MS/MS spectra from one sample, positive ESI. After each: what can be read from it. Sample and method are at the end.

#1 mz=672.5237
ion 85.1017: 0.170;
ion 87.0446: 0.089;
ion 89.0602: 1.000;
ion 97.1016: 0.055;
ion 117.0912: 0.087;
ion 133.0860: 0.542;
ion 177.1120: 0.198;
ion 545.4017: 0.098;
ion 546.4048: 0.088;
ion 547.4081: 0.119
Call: Ion C34H74NO11+, likely [M+NH4]+ of C34H70O11; structure open. Class: Organooxygen compounds. Retention time: 363 s.
Fragment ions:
- m/z 177.1120 C8H17O4+
- m/z 133.0860 C6H13O3+
- m/z 117.0912 C6H13O2+
- m/z 97.1016 C7H13+
- m/z 89.0602 C4H9O2+
- m/z 87.0446 C4H7O2+
- m/z 85.1017 C6H13+
Possible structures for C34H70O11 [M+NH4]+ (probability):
- CCCCCCCCCCCCCCOCCOCCOCCOCCOCCOCCOCCOCCOCCOCCO 0.50
- something else 0.50

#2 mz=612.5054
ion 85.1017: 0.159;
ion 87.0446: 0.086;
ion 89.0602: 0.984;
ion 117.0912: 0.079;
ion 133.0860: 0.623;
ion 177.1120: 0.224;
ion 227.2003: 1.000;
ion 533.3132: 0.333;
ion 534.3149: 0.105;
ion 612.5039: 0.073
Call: Ion C32H70NO9+, likely [M+NH4]+ of C32H66O9; structure open. Class: Organooxygen compounds. Retention time: 361 s.
Fragment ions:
- m/z 612.5039 C32H70NO9+ (precursor)
- m/z 227.2003 C14H27O2+
- m/z 117.0912 C6H13O2+
- m/z 87.0446 C4H7O2+
- m/z 85.1017 C6H13+
Possible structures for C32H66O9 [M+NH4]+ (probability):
- CCCCCCCCCCCCCCCCOCCOCCOCCOCCOCCOCCOCCOCCO 0.43
- something else 0.57

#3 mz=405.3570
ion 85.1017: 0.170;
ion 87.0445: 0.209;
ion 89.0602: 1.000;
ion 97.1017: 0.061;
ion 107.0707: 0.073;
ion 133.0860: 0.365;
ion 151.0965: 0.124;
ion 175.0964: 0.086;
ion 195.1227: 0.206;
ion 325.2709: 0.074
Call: Ion C23H49O5+, likely [M+H]+ of C23H48O5; structure open. Class: Organooxygen compounds. Retention time: 355 s.
Fragment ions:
- m/z 195.1227 C8H19O5+
- m/z 175.0964 C8H15O4+
- m/z 151.0965 C6H15O4+
- m/z 107.0707 C4H11O3+
- m/z 97.1017 C7H13+
- m/z 87.0445 C4H7O2+
- m/z 85.1017 C6H13+
Possible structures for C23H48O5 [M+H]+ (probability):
- 2-[2-[2-(2-pentadecoxyethoxy)ethoxy]ethoxy]ethanol, CCCCCCCCCCCCCCCOCCOCCOCCOCCO 0.39
- CC(C)CCCC(C)CCCC(C)CCOCCOCCOCCOCCO 0.08
- something else 0.53

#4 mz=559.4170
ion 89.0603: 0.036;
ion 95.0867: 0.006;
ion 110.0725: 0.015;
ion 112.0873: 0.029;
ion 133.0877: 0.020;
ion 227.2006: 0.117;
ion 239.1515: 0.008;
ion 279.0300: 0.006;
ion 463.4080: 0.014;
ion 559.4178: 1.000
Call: Ion C29H60NaO8+, likely [M+Na]+ of C29H60O8; structure open. Class: Organooxygen compounds. Another ion of the same compound would help confirm this. Retention time: 377 s.
Fragment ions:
- m/z 559.4178 C29H60NaO8+ (precursor)
- m/z 227.2006 C14H27O2+

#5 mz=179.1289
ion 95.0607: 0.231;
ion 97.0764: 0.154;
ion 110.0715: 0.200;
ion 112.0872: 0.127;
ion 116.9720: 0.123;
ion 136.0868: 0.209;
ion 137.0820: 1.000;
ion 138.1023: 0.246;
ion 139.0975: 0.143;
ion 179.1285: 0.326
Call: Composition C9H15N4+; not identified further. Retention time: 443 s.
Fragment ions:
- m/z 179.1285 C9H15N4+ (precursor)
- m/z 139.0975 C6H11N4+ (C3H4 lost)
- m/z 138.1023 C7H12N3+ (C2H3N lost)
- m/z 137.0820 C6H9N4+ (C3H6 lost)
- m/z 136.0868 C7H10N3+ (C2H5N lost)
- m/z 112.0872 C5H10N3+ (C4H5N lost)
- m/z 110.0715 C5H8N3+ (C4H7N lost)
- m/z 97.0764 C5H9N2+ (C4H6N2 lost)
- m/z 95.0607 C5H7N2+ (C4H8N2 lost)

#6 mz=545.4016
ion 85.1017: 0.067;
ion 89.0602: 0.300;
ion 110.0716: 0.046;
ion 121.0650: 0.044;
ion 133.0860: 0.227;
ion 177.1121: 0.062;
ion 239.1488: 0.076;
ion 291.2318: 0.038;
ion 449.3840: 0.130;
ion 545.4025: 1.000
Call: Ion C28H58NaO8+, likely [M+Na]+ of C28H58O8; structure open. Class: Organooxygen compounds. Another ion of the same compound would help confirm this. Retention time: 367 s.
Fragment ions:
- m/z 545.4025 C28H58NaO8+ (precursor)
- m/z 449.3840 C25H53O6+ (C3H5NaO2 lost)
- m/z 291.2318 C19H31O2+
- m/z 239.1488 C10H23O6+
- m/z 121.0650 C8H9O+
- m/z 85.1017 C6H13+

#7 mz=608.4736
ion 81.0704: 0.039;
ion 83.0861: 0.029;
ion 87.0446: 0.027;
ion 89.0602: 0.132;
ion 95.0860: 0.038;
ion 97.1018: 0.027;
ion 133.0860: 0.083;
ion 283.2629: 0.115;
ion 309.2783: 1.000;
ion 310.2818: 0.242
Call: Ion C32H66NO9+, likely [M+NH4]+ of C32H62O9; structure open. Class: Fatty Acyls. Retention time: 355 s.
Fragment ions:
- m/z 309.2783 C20H37O2+
- m/z 283.2629 C18H35O2+
Possible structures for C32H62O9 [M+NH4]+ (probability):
- CCCCCCCCC=CCCCCCCCC(=O)OCCOCCOCCOCCOCCOCCOCCO (in silico) 0.17
- something else 0.83

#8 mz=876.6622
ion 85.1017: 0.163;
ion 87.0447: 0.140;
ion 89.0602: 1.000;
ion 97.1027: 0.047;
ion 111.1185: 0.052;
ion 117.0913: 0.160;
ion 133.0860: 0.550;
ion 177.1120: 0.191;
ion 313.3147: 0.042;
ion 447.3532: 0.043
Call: Ion C44H94NO15+, likely [M+NH4]+ of C44H90O15; structure open. Class: Organooxygen compounds. Retention time: 358 s.
Fragment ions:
- m/z 177.1120 C8H17O4+
- m/z 133.0860 C6H13O3+
- m/z 117.0913 C6H13O2+
- m/z 89.0602 C4H9O2+
- m/z 87.0447 C4H7O2+
- m/z 85.1017 C6H13+
Possible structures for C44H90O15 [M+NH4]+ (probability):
- CCCCCCCCCCCCCCCCOCCOCCOCCOCCOCCOCCOCCOCCOCCOCCOCCOCCOCCOCCO 0.43
- something else 0.57

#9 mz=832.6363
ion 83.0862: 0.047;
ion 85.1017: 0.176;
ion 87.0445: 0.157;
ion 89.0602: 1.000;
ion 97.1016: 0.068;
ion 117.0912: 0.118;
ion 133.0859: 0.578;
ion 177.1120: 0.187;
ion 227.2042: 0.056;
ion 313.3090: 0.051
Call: Ion C42H90NO14+, likely [M+NH4]+ of C42H86O14; structure open. Class: Organooxygen compounds. Retention time: 358 s.
Fragment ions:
- m/z 313.3090 C20H41O2+
- m/z 177.1120 C8H17O4+
- m/z 133.0859 C6H13O3+
- m/z 117.0912 C6H13O2+
- m/z 97.1016 C7H13+
- m/z 89.0602 C4H9O2+
- m/z 87.0445 C4H7O2+
- m/z 85.1017 C6H13+
- m/z 83.0862 C6H11+
Possible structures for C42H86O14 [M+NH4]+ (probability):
- CCCCCCCCCCCCCCCCOCCOCCOCCOCCOCCOCCOCCOCCOCCOCCOCCOCCOCCO 0.30
- something else 0.70

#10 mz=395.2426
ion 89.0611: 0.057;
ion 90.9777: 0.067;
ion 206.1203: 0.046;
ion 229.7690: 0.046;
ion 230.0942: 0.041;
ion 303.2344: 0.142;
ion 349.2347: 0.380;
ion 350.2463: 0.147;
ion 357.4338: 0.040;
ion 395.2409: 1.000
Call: No annotation. Retention time: 419 s.

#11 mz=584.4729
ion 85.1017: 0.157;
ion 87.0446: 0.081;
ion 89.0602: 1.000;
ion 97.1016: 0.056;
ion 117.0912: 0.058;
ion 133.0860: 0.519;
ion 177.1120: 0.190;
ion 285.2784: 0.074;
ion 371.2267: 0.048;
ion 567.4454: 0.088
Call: Composition C30H66NO9+; not identified further. Class: Organooxygen compounds. Retention time: 366 s.
Fragment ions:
- m/z 567.4454 C30H63O9+ (NH3 lost)
- m/z 371.2267 C16H35O9+
- m/z 285.2784 C18H37O2+
- m/z 177.1120 C8H17O4+
- m/z 133.0860 C6H13O3+
- m/z 117.0912 C6H13O2+
- m/z 97.1016 C7H13+
- m/z 89.0602 C4H9O2+
- m/z 87.0446 C4H7O2+
- m/z 85.1017 C6H13+

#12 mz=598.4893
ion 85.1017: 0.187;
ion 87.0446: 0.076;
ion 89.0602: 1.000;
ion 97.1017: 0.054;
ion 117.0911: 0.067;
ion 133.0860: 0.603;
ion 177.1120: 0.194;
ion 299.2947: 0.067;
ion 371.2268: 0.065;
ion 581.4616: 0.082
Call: Composition C31H68NO9+; not identified further. Class: Organooxygen compounds. Retention time: 378 s.
Fragment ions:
- m/z 581.4616 C31H65O9+ (NH3 lost)
- m/z 371.2268 C16H35O9+
- m/z 299.2947 C19H39O2+
- m/z 117.0911 C6H13O2+
- m/z 97.1017 C7H13+
- m/z 87.0446 C4H7O2+
- m/z 85.1017 C6H13+

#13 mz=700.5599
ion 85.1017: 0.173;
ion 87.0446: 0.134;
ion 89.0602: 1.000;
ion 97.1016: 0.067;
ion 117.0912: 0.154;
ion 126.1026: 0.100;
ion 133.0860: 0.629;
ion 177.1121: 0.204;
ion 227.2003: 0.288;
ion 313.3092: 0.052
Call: Ion C36H78NO11+, likely [M+NH4]+ of C36H74O11; structure open. Class: Organooxygen compounds. Retention time: 359 s.
Fragment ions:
- m/z 313.3092 C20H41O2+
- m/z 227.2003 C14H27O2+
- m/z 177.1121 C8H17O4+
- m/z 133.0860 C6H13O3+
- m/z 117.0912 C6H13O2+
- m/z 97.1016 C7H13+
- m/z 89.0602 C4H9O2+
- m/z 87.0446 C4H7O2+
- m/z 85.1017 C6H13+
Possible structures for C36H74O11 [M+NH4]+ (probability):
- CCCCCCCCCCCCCCCCOCCOCCOCCOCCOCCOCCOCCOCCOCCOCCO 0.50
- something else 0.50

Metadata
Organism: Homo sapiens
Acquired on: Q Exactive
Preparation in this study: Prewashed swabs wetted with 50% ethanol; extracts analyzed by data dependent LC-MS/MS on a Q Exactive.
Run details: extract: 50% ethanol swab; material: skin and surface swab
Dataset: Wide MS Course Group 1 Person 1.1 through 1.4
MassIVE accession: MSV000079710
